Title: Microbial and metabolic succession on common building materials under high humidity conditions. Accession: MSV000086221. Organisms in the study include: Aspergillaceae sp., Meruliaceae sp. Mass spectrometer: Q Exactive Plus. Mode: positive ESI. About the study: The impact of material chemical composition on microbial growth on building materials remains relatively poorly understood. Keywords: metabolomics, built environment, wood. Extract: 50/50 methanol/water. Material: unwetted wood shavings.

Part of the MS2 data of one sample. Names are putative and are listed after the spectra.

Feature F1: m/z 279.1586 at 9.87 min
m/z 57.0701 intensiteit 8 C4H9+, m/z 149.0231 intensiteit 100 C8H5O3+, m/z 150.0265 intensiteit 5, m/z 176.0464 intensiteit 3, m/z 221.0808 intensiteit 2, m/z 222.0521 intensiteit 7, m/z 237.0753 intensiteit 75, m/z 238.0789 intensiteit 18.
Feature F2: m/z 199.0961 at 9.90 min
m/z 67.0542 intensiteit 2, m/z 69.0699 intensiteit 6, m/z 74.0964 intensiteit 3, m/z 81.0697 intensiteit 5, m/z 93.0697 intensiteit 2, m/z 95.0855 intensiteit 4, m/z 107.0853 intensiteit 3, m/z 111.1166 intensiteit 4, m/z 121.1011 intensiteit 4, m/z 125.0596 intensiteit 11 C7H9O2+, m/z 126.0672 intensiteit 2, m/z 138.0673 intensiteit 2, m/z 139.0742 intensiteit 2 C8H11O2+, m/z 153.0546 intensiteit 5, m/z 157.0832 intensiteit 3, m/z 163.1476 intensiteit 3, m/z 166.0579 intensiteit 2, m/z 168.0779 intensiteit 80 C9H12O3+•, m/z 169.0493 intensiteit 7, m/z 169.0845 intensiteit 8, m/z 184.0728 intensiteit 93 C9H12O4+•, m/z 185.0763 intensiteit 5, m/z 199.0962 intensiteit 100 C10H15O4+ (precursor).
Feature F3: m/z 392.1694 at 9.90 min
m/z 79.0539 intensiteit 3, m/z 107.0489 intensiteit 24 C7H7O+, m/z 121.0283 intensiteit 11 C7H5O2+, m/z 133.0645 intensiteit 2, m/z 137.0595 intensiteit 11 C8H9O2+, m/z 149.0231 intensiteit 37 C8H5O3+, m/z 149.0593 intensiteit 17 C9H9O2+, m/z 150.0265 intensiteit 3, m/z 151.0394 intensiteit 2, m/z 153.0542 intensiteit 18 C8H9O3+, m/z 157.0835 intensiteit 3, m/z 161.0593 intensiteit 12 C10H9O2+, m/z 163.0753 intensiteit 2, m/z 165.0544 intensiteit 15 C9H9O3+, m/z 167.0700 intensiteit 100 C9H11O3+, m/z 168.0735 intensiteit 6, m/z 177.0544 intensiteit 84 C10H9O3+, m/z 178.0587 intensiteit 2, m/z 179.0699 intensiteit 23 C10H11O3+, m/z 191.0699 intensiteit 13 C11H11O3+, m/z 193.0496 intensiteit 9 C10H9O4+, m/z 193.0859 intensiteit 6 C11H13O3+, m/z 195.0657 intensiteit 2, m/z 255.0648 intensiteit 7, m/z 281.0433 intensiteit 17, m/z 282.0468 intensiteit 2, m/z 283.0611 intensiteit 5, m/z 357.1320 intensiteit 8 C20H21O6+.
Feature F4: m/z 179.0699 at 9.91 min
m/z 55.0181 intensiteit 2 C3H3O+, m/z 56.9647 intensiteit 2, m/z 73.0280 intensiteit 1, m/z 75.0257 intensiteit 1, m/z 89.0593 intensiteit 1, m/z 91.0539 intensiteit 2 C7H7+, m/z 95.0488 intensiteit 2 C6H7O+, m/z 105.0697 intensiteit 3 C8H9+, m/z 109.0646 intensiteit 1, m/z 118.0313 intensiteit 1, m/z 119.0489 intensiteit 5 C8H7O+, m/z 123.0439 intensiteit 5 C7H7O2+, m/z 125.0596 intensiteit 3, m/z 133.0645 intensiteit 7 C9H9O+, m/z 136.0513 intensiteit 1, m/z 137.0595 intensiteit 5 C8H9O2+, m/z 139.0388 intensiteit 2, m/z 146.0363 intensiteit 1, m/z 147.0438 intensiteit 29 C9H7O2+, m/z 148.0469 intensiteit 2, m/z 151.0752 intensiteit 15 C9H11O2+, m/z 161.0595 intensiteit 20 C10H9O2+, m/z 162.0630 intensiteit 2, m/z 179.0700 intensiteit 100 C10H11O3+ (precursor).
Feature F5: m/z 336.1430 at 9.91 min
m/z 79.0541 intensiteit 4 C6H7+, m/z 107.0490 intensiteit 20 C7H7O+, m/z 124.0518 intensiteit 2, m/z 139.0387 intensiteit 100 C7H7O3+, m/z 140.0421 intensiteit 4, m/z 161.0593 intensiteit 8 C10H9O2+, m/z 165.0543 intensiteit 10 C9H9O3+, m/z 167.0700 intensiteit 93 C9H11O3+, m/z 168.0734 intensiteit 6, m/z 181.0855 intensiteit 4 C10H13O3+, m/z 193.0860 intensiteit 3.
Feature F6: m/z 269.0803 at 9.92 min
m/z 99.0439 intensiteit 12 C5H7O2+, m/z 107.0487 intensiteit 4 C7H7O+, m/z 133.1009 intensiteit 2, m/z 137.0226 intensiteit 5 C7H5O3+, m/z 180.0777 intensiteit 4, m/z 191.1435 intensiteit 3, m/z 213.0568 intensiteit 3, m/z 213.0907 intensiteit 93 C14H13O2+, m/z 214.0618 intensiteit 4, m/z 214.0941 intensiteit 8, m/z 241.0854 intensiteit 25 C15H13O3+, m/z 242.0886 intensiteit 4, m/z 254.0564 intensiteit 10 C15H10O4+•, m/z 269.0803 intensiteit 100 C16H13O4+ (precursor).
Feature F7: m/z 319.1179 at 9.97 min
m/z 79.0540 intensiteit 5 C6H7+, m/z 107.0490 intensiteit 31 C7H7O+, m/z 124.0519 intensiteit 3, m/z 133.0645 intensiteit 5 C9H9O+, m/z 135.0440 intensiteit 9 C8H7O2+, m/z 136.0470 intensiteit 5, m/z 137.0595 intensiteit 3, m/z 139.0388 intensiteit 100 C7H7O3+, m/z 140.0419 intensiteit 5, m/z 149.0595 intensiteit 4, m/z 153.0543 intensiteit 8 C8H9O3+, m/z 154.0575 intensiteit 4, m/z 161.0595 intensiteit 11 C10H9O2+, m/z 163.0387 intensiteit 11 C9H7O3+, m/z 164.0422 intensiteit 10, m/z 165.0547 intensiteit 9 C9H9O3+, m/z 167.0701 intensiteit 70 C9H11O3+, m/z 168.0732 intensiteit 6, m/z 169.0493 intensiteit 2, m/z 179.0702 intensiteit 6 C10H11O3+, m/z 180.0733 intensiteit 8, m/z 208.0682 intensiteit 4, m/z 241.1062 intensiteit 4, m/z 244.1051 intensiteit 2, m/z 272.0998 intensiteit 3, m/z 283.0967 intensiteit 4, m/z 300.0942 intensiteit 24, m/z 301.0979 intensiteit 7.
Feature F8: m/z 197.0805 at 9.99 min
m/z 121.0644 intensiteit 3 C8H9O+, m/z 122.0724 intensiteit 6, m/z 138.0672 intensiteit 60 C8H10O2+•, m/z 139.0703 intensiteit 3, m/z 153.0907 intensiteit 15 C9H13O2+, m/z 165.0542 intensiteit 100 C9H9O3+, m/z 166.0577 intensiteit 7, m/z 197.0801 intensiteit 9 C10H13O4+ (precursor).
Feature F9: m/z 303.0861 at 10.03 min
m/z 107.0488 intensiteit 20 C7H7O+, m/z 111.0435 intensiteit 5 C6H7O2+, m/z 123.0438 intensiteit 15 C7H7O2+, m/z 135.0438 intensiteit 93 C8H7O2+, m/z 137.0232 intensiteit 17 C7H5O3+, m/z 137.0592 intensiteit 47 C8H9O2+, m/z 139.0386 intensiteit 11 C7H7O3+, m/z 141.0547 intensiteit 5 C7H9O3+, m/z 147.0440 intensiteit 14 C9H7O2+, m/z 151.0391 intensiteit 28 C8H7O3+, m/z 153.0542 intensiteit 46 C8H9O3+, m/z 163.0387 intensiteit 100 C9H7O3+, m/z 165.0538 intensiteit 6 C9H9O3+, m/z 169.0498 intensiteit 33 C8H9O4+, m/z 179.0340 intensiteit 16 C9H7O4+, m/z 193.0488 intensiteit 5 C10H9O4+, m/z 241.0856 intensiteit 19 C15H13O3+, m/z 246.0845 intensiteit 12, m/z 257.0801 intensiteit 98 C15H13O4+, m/z 258.0842 intensiteit 6, m/z 269.0808 intensiteit 5, m/z 270.0456 intensiteit 5, m/z 275.0913 intensiteit 20 C15H15O5+, m/z 285.0753 intensiteit 97 C16H13O5+, m/z 286.0792 intensiteit 5, m/z 286.2198 intensiteit 6, m/z 287.0908 intensiteit 5, m/z 303.0851 intensiteit 40 C16H15O6+ (precursor).
Feature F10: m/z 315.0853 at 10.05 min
m/z 137.0232 intensiteit 3 C7H5O3+, m/z 137.0595 intensiteit 1, m/z 211.0749 intensiteit 5 C14H11O2+, m/z 227.0699 intensiteit 7 C14H11O3+, m/z 239.0699 intensiteit 3 C15H11O3+, m/z 240.0409 intensiteit 1, m/z 254.0564 intensiteit 1, m/z 255.0647 intensiteit 32 C15H11O4+, m/z 256.0684 intensiteit 3, m/z 259.0962 intensiteit 7 C15H15O4+, m/z 282.0520 intensiteit 1, m/z 283.0595 intensiteit 35 C16H11O5+, m/z 284.0637 intensiteit 4, m/z 287.0908 intensiteit 4 C16H15O5+, m/z 300.0622 intensiteit 9 C16H12O6+•, m/z 301.0650 intensiteit 1, m/z 315.0855 intensiteit 100 C17H15O6+ (precursor).
Feature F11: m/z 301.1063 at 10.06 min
m/z 107.0490 intensiteit 9 C7H7O+, m/z 124.0518 intensiteit 4, m/z 135.0438 intensiteit 47 C8H7O2+, m/z 137.0231 intensiteit 9 C7H5O3+, m/z 139.0752 intensiteit 51 C8H11O2+, m/z 140.0784 intensiteit 2, m/z 151.0752 intensiteit 16 C9H11O2+, m/z 163.0387 intensiteit 100 C9H7O3+, m/z 164.0428 intensiteit 5, m/z 165.0905 intensiteit 3, m/z 167.0700 intensiteit 41 C9H11O3+, m/z 191.0698 intensiteit 3, m/z 301.1054 intensiteit 15 C17H17O5+ (precursor).
Feature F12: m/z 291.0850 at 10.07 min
m/z 93.0333 intensiteit 4 C6H5O+, m/z 111.0439 intensiteit 7 C6H7O2+, m/z 121.0642 intensiteit 21 C8H9O+, m/z 122.0677 intensiteit 22, m/z 123.0438 intensiteit 56 C7H7O2+, m/z 124.0472 intensiteit 33, m/z 125.0595 intensiteit 14 C7H9O2+, m/z 137.0230 intensiteit 18 C7H5O3+, m/z 137.0594 intensiteit 38 C8H9O2+, m/z 138.0267 intensiteit 12, m/z 138.0626 intensiteit 4, m/z 139.0386 intensiteit 100 C7H7O3+, m/z 140.0423 intensiteit 6, m/z 147.0443 intensiteit 22 C9H7O2+, m/z 148.0470 intensiteit 22, m/z 149.0228 intensiteit 12 C8H5O3+, m/z 151.0389 intensiteit 27 C8H7O3+, m/z 153.0546 intensiteit 55 C8H9O3+, m/z 154.0577 intensiteit 44, m/z 155.0592 intensiteit 11, m/z 165.0181 intensiteit 6 C8H5O4+, m/z 165.0548 intensiteit 7 C9H9O3+, m/z 167.0336 intensiteit 72 C8H7O4+, m/z 236.0669 intensiteit 4, m/z 245.0800 intensiteit 58 C14H13O4+, m/z 246.0827 intensiteit 4, m/z 251.0910 intensiteit 58, m/z 273.0759 intensiteit 17 C15H13O5+.
Feature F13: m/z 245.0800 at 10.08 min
m/z 95.0857 intensiteit 10, m/z 107.0487 intensiteit 22 C7H7O+, m/z 107.0852 intensiteit 4, m/z 123.0439 intensiteit 29 C7H7O2+, m/z 135.0441 intensiteit 58 C8H7O2+, m/z 151.0387 intensiteit 19 C8H7O3+, m/z 152.0831 intensiteit 13, m/z 163.0225 intensiteit 6, m/z 163.1478 intensiteit 12, m/z 168.0779 intensiteit 52, m/z 169.0816 intensiteit 7, m/z 172.0274 intensiteit 11, m/z 180.1743 intensiteit 25, m/z 181.0324 intensiteit 6, m/z 181.1771 intensiteit 4, m/z 183.1018 intensiteit 5, m/z 190.0386 intensiteit 4, m/z 195.0650 intensiteit 100 C10H11O4+, m/z 196.0688 intensiteit 23, m/z 199.0750 intensiteit 85 C13H11O2+, m/z 200.0790 intensiteit 5, m/z 208.1692 intensiteit 26, m/z 209.1725 intensiteit 6, m/z 226.1793 intensiteit 25, m/z 227.0696 intensiteit 22 C14H11O3+, m/z 227.0918 intensiteit 17, m/z 227.1832 intensiteit 7, m/z 245.0815 intensiteit 17 C14H13O4+ (precursor).
Feature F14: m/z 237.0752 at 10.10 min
m/z 148.0514 intensiteit 1, m/z 176.0466 intensiteit 12 C10H8O3+•, m/z 177.0513 intensiteit 1, m/z 178.0622 intensiteit 2 C10H10O3+•, m/z 181.0857 intensiteit 1 C10H13O3+, m/z 193.0493 intensiteit 2 C10H9O4+, m/z 204.0414 intensiteit 7 C11H8O4+•, m/z 207.0286 intensiteit 7 C10H7O5+, m/z 209.0810 intensiteit 1 C11H13O4+, m/z 221.0446 intensiteit 1, m/z 222.0520 intensiteit 13 C11H10O5+•, m/z 223.0558 intensiteit 1, m/z 237.0754 intensiteit 100 C12H13O5+ (precursor).
Feature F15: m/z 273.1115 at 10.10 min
m/z 107.0489 intensiteit 100 C7H7O+, m/z 108.0523 intensiteit 4, m/z 121.0646 intensiteit 4 C8H9O+, m/z 137.0594 intensiteit 4 C8H9O2+, m/z 149.0595 intensiteit 10 C9H9O2+, m/z 151.0388 intensiteit 11 C8H7O3+, m/z 152.0421 intensiteit 11, m/z 167.0700 intensiteit 74 C9H11O3+, m/z 168.0732 intensiteit 3.
Feature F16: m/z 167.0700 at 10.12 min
m/z 59.0491 intensiteit 5 C3H7O+, m/z 73.0647 intensiteit 10, m/z 79.0538 intensiteit 6 C6H7+, m/z 81.0697 intensiteit 2, m/z 84.9593 intensiteit 6, m/z 89.0593 intensiteit 2, m/z 93.0332 intensiteit 3 C6H5O+, m/z 93.0697 intensiteit 3 C7H9+, m/z 97.0647 intensiteit 2, m/z 107.0488 intensiteit 8 C7H7O+, m/z 107.0852 intensiteit 3, m/z 109.0644 intensiteit 2, m/z 110.0360 intensiteit 1, m/z 111.0201 intensiteit 5, m/z 111.0435 intensiteit 2, m/z 121.0645 intensiteit 30 C8H9O+, m/z 124.0516 intensiteit 5, m/z 125.0595 intensiteit 8 C7H9O2+, m/z 137.0593 intensiteit 2 C8H9O2+, m/z 139.0750 intensiteit 34 C8H11O2+, m/z 140.0787 intensiteit 2, m/z 142.9664 intensiteit 2, m/z 149.0593 intensiteit 50 C9H9O2+, m/z 149.1329 intensiteit 2, m/z 150.0630 intensiteit 2, m/z 152.0466 intensiteit 2, m/z 153.0544 intensiteit 35 C8H9O3+, m/z 167.0699 intensiteit 100 C9H11O3+ (precursor).
Feature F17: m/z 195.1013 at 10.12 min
m/z 103.0541 intensiteit 19 C8H7+, m/z 105.0697 intensiteit 5 C8H9+, m/z 107.0490 intensiteit 36 C7H7O+ hydroxybenzyl, m/z 117.0696 intensiteit 2 C9H9+, m/z 121.0650 intensiteit 2 C8H9O+, m/z 131.0490 intensiteit 7 C9H7O+, m/z 135.0802 intensiteit 30 C9H11O+, m/z 139.0387 intensiteit 2 C7H7O3+, m/z 154.0622 intensiteit 100 C8H10O3+•, m/z 155.0656 intensiteit 5, m/z 163.0751 intensiteit 59 C10H11O2+, m/z 164.0786 intensiteit 4, m/z 167.0701 intensiteit 5 C9H11O3+, m/z 195.1014 intensiteit 17 C11H15O3+ (precursor).
Feature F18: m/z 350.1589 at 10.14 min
m/z 79.0540 intensiteit 3, m/z 107.0489 intensiteit 21 C7H7O+, m/z 124.0517 intensiteit 2, m/z 153.0543 intensiteit 100 C8H9O3+, m/z 154.0577 intensiteit 5, m/z 161.0591 intensiteit 4, m/z 167.0699 intensiteit 90 C9H11O3+, m/z 168.0732 intensiteit 5, m/z 179.0699 intensiteit 5 C10H11O3+.
Feature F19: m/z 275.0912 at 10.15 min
m/z 95.0488 intensiteit 2, m/z 107.0490 intensiteit 28 C7H7O+, m/z 108.0524 intensiteit 21, m/z 123.0439 intensiteit 100 C7H7O2+, m/z 124.0474 intensiteit 5, m/z 125.0595 intensiteit 17 C7H9O2+, m/z 137.0231 intensiteit 9 C7H5O3+, m/z 137.0596 intensiteit 36 C8H9O2+, m/z 138.0265 intensiteit 8, m/z 138.0630 intensiteit 4, m/z 149.0229 intensiteit 3, m/z 149.0591 intensiteit 3, m/z 150.0631 intensiteit 3, m/z 151.0388 intensiteit 57 C8H7O3+, m/z 152.0417 intensiteit 3, m/z 163.0386 intensiteit 10 C9H7O3+, m/z 164.0421 intensiteit 12, m/z 165.0546 intensiteit 21 C9H9O3+, m/z 167.0701 intensiteit 14 C9H11O3+, m/z 168.0735 intensiteit 17, m/z 169.0761 intensiteit 3, m/z 229.0856 intensiteit 89 C14H13O3+, m/z 230.0889 intensiteit 7, m/z 256.0690 intensiteit 4, m/z 257.0806 intensiteit 23 C15H13O4+, m/z 258.0834 intensiteit 2, m/z 275.0878 intensiteit 5 C15H15O5+ (precursor).
Feature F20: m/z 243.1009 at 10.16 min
m/z 105.0698 intensiteit 6 C8H9+, m/z 107.0490 intensiteit 34 C7H7O+, m/z 119.0490 intensiteit 2, m/z 121.0647 intensiteit 7 C8H9O+, m/z 123.0440 intensiteit 7 C7H7O2+, m/z 133.0644 intensiteit 6 C9H9O+, m/z 134.0723 intensiteit 5, m/z 135.0438 intensiteit 100 C8H7O2+, m/z 136.0470 intensiteit 4, m/z 149.0593 intensiteit 9 C9H9O2+, m/z 181.0857 intensiteit 25, m/z 182.0890 intensiteit 80, m/z 183.0925 intensiteit 12, m/z 195.0653 intensiteit 4, m/z 211.0585 intensiteit 10, m/z 211.0761 intensiteit 4, m/z 243.1010 intensiteit 21 C15H15O3+ (precursor).
Feature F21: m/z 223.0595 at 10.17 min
m/z 55.0181 intensiteit 3 C3H3O+, m/z 133.0644 intensiteit 1, m/z 149.0231 intensiteit 6 C8H5O3+, m/z 151.0749 intensiteit 1, m/z 152.0467 intensiteit 1, m/z 161.0589 intensiteit 1 C10H9O2+, m/z 162.0309 intensiteit 3 C9H6O3+•, m/z 163.0386 intensiteit 2 C9H7O3+, m/z 163.0751 intensiteit 5, m/z 167.0700 intensiteit 2 C9H11O3+, m/z 177.0545 intensiteit 2 C10H9O3+, m/z 179.0336 intensiteit 1, m/z 180.0778 intensiteit 2, m/z 181.0857 intensiteit 5, m/z 190.0258 intensiteit 15 C10H6O4+•, m/z 190.0619 intensiteit 2, m/z 191.0315 intensiteit 1, m/z 191.0699 intensiteit 14, m/z 192.0777 intensiteit 14, m/z 193.0831 intensiteit 1, m/z 195.0649 intensiteit 1, m/z 195.1016 intensiteit 2, m/z 205.0857 intensiteit 4, m/z 207.0290 intensiteit 1, m/z 208.0363 intensiteit 21 C10H8O5+•, m/z 208.0714 intensiteit 1, m/z 209.0401 intensiteit 2, m/z 223.0597 intensiteit 100 C11H11O5+ (precursor).
Feature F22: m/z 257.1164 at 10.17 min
m/z 91.0540 intensiteit 15 C7H7+, m/z 105.0695 intensiteit 4, m/z 107.0489 intensiteit 11 C7H7O+, m/z 119.0491 intensiteit 11 C8H7O+, m/z 121.0644 intensiteit 17 C8H9O+, m/z 123.0438 intensiteit 15 C7H7O2+, m/z 135.0438 intensiteit 13 C8H7O2+, m/z 135.0799 intensiteit 8 C9H11O+, m/z 137.0230 intensiteit 100 C7H5O3+, m/z 137.0592 intensiteit 7 C8H9O2+, m/z 138.0262 intensiteit 5, m/z 147.0437 intensiteit 55 C9H7O2+, m/z 147.0800 intensiteit 41 C10H11O+, m/z 149.0592 intensiteit 15 C9H9O2+, m/z 161.0954 intensiteit 6 C11H13O+, m/z 163.0380 intensiteit 6 C9H7O3+, m/z 163.0748 intensiteit 4 C10H11O2+, m/z 173.0958 intensiteit 5 C12H13O+, m/z 181.0855 intensiteit 26 C10H13O3+, m/z 182.0887 intensiteit 14, m/z 197.0959 intensiteit 5 C14H13O+, m/z 211.0748 intensiteit 14 C14H11O2+, m/z 225.0900 intensiteit 6 C15H13O2+, m/z 229.0853 intensiteit 17 C14H13O3+, m/z 239.0694 intensiteit 16, m/z 242.0570 intensiteit 7, m/z 242.0934 intensiteit 4, m/z 257.1162 intensiteit 16 C16H17O3+ (precursor).

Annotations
F1 (279.1586): C16H23O4+; most likely C16H22O4 as [M+H]+. No structure assigned.
Chance of each structure for C16H22O4 [M+H]+: Dibutyl phthalate, CCCCOC(=O)c1ccccc1C(=O)OCCCC: 30%; none of these: 70%
F2 (199.0961): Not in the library, but it fragments like 1,3,5-Trimethoxybenzene (COc1cc(OC)cc(OC)c1) offset by +30.0106 = +CH2O. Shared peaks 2, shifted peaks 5. That gives C10H14O4 ([M+H]+). Treat the relationship as a lead only.
F3 (392.1694): C20H26NO7+; most likely C20H22O7 as [M+NH4]+. No structure assigned.
F4 (179.0699): [M+H]+ of C10H10O3. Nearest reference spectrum Coniferyl aldehyde, COc1cc(C=CC=O)ccc1O; the fit is partial, so an isomer is as likely. May be an in-source fragment of F3.
F5 (336.1430): C17H22NO6+; most likely C17H18O6 as [M+NH4]+. No structure assigned. (p = 0.98)
F6 (269.0803): Composition C16H13O4+; not identified further. Likely class: Isoflavonoids.
F7 (319.1179): C17H19O6+; most likely C17H18O6 as [M+H]+. No structure assigned. (p = 0.96).
Chance of each structure for C17H18O6 [M+H]+: COc1ccc(C2COc3cc(O)c(O)cc3C2)c(OC)c1O: 11%; none of these: 89%
F8 (197.0805): [M+H]+, C10H12O4, COC(=O)c1ccc(OC)c(OC)c1, Methyl 3,4-dimethoxybenzoate [level 2]
F9 (303.0861): Composition C16H15O6+; not identified further. (p = 1.00)
F10 (315.0853): C17H15O6+; most likely C17H14O6 as [M+H]+. No structure assigned.
F11 (301.1063): Composition C17H17O5+; not identified further.
F12 (291.0850): C15H15O6+; most likely C15H14O6 as [M+H]+. No structure assigned. (p = 0.96)
F13 (245.0800): Composition C14H13O4+; not identified further.
F14 (237.0752): Putatively 6,7,8-trimethoxychromen-2-one (C12H12O5, [M+H]+): COc1cc2ccc(=O)oc2c(OC)c1OC
F15 (273.1115): C16H17O4+; most likely C16H16O4 as [M+H]+. No structure assigned. (p = 0.99).
Chance of each structure for C16H16O4 [M+H]+: COc1cc(O)ccc1C(=O)CCc1ccc(O)cc1: 18%; none of these: 82%
F16 (167.0700): Composition C9H11O3+; not identified further. Possibly an in-source product of F11.
F17 (195.1013): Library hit: 4-Allyl-2,6-dimethoxyphenol; C11H14O3; [M+H]+; C=CCc1cc(OC)c(O)c(OC)c1.
F18 (350.1589): Composition C18H24NO6+; not identified further. (p = 1.00)
F19 (275.0912): C15H15O5+; most likely C15H14O5 as [M+H]+. No structure assigned. Likely class: Stilbenes.
F20 (243.1009): C15H15O3+; most likely C15H14O3 as [M+H]+. No structure assigned.
Chance of each structure for C15H14O3 [M+H]+: Desoxyrhapontigenin, COc1ccc(C=Cc2cc(O)cc(O)c2)cc1: 10%; none of these: 90%
F21 (223.0595): C11H11O5+; most likely C11H10O5 as [M+H]+. No structure assigned.
F22 (257.1164): Composition C16H17O3+; not identified further. (p = 0.96)
